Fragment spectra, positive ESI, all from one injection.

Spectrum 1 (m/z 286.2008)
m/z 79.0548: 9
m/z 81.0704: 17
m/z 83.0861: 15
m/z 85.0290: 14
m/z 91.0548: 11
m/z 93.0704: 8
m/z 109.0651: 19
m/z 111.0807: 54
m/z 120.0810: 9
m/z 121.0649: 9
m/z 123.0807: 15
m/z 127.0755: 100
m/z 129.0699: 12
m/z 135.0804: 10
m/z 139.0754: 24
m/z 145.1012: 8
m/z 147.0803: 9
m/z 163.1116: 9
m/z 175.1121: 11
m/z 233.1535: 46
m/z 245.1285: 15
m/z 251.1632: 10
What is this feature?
Likely formula C15H24O4 ([M+NH4]+, ion C15H28NO4+). tR 4.5 min.
Fragment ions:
- 79.0548 = C6H7+
- 81.0704 = C6H9+
- 83.0861 = C6H11+
- 85.0290 = C4H5O2+
- 91.0548 = C7H7+
- 93.0704 = C7H9+
- 109.0651 = C7H9O+
- 111.0807 = C7H11O+
- 121.0649 = C8H9O+
- 123.0807 = C8H11O+
- 127.0755 = C7H11O2+
- 129.0699 = C10H9+
- 135.0804 = C9H11O+
- 139.0754 = C8H11O2+
- 145.1012 = C11H13+
- 147.0803 = C10H11O+
- 175.1121 = C12H15O+
- 233.1535 = C15H21O2+ (2 H2O + NH3 lost)
- 251.1632 = C15H23O3+ (H2O + NH3 lost)

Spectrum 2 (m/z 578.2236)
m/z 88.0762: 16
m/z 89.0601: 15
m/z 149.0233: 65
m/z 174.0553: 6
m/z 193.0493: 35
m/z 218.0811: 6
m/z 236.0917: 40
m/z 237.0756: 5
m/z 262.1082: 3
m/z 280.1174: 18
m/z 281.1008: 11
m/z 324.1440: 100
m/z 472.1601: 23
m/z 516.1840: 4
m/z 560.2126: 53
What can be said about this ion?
Likely formula C28H35NO12 ([M+H]+, ion C28H36NO12+). Class: Benzene and substituted derivatives. tR 4.5 min.
Fragment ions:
- 88.0762 = C4H10NO+
- 89.0601 = C4H9O2+
- 149.0233 = C8H5O3+
- 174.0553 = C10H8NO2+
- 193.0493 = C10H9O4+
- 218.0811 = C12H12NO3+
- 236.0917 = C12H14NO4+
- 237.0756 = C12H13O5+
- 280.1174 = C14H18NO5+
- 281.1008 = C14H17O6+
- 324.1440 = C16H22NO6+
- 472.1601 = C24H26NO9+
- 516.1840 = C26H30NO10+ (C2H6O2 lost)
- 560.2126 = C28H34NO11+ (H2O lost)

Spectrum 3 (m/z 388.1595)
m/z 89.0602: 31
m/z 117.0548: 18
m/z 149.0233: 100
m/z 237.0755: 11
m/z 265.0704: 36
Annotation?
Likely formula C17H22O9 ([M+NH4]+, ion C17H26NO9+). Class: Benzene and substituted derivatives. tR 4.5 min.
Fragment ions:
- 89.0602 = C4H9O2+
- 117.0548 = C5H9O3+
- 149.0233 = C8H5O3+
- 237.0755 = C12H13O5+

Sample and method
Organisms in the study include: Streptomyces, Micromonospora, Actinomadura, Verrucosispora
Acquired on: Q Exactive
Strain: PTE-015
Medium: medium A1
Extract: ethyl acetate
Method: Q Exactive, C18, positive mode
Time: 7 days
Material: bacterial culture crude extract
Project: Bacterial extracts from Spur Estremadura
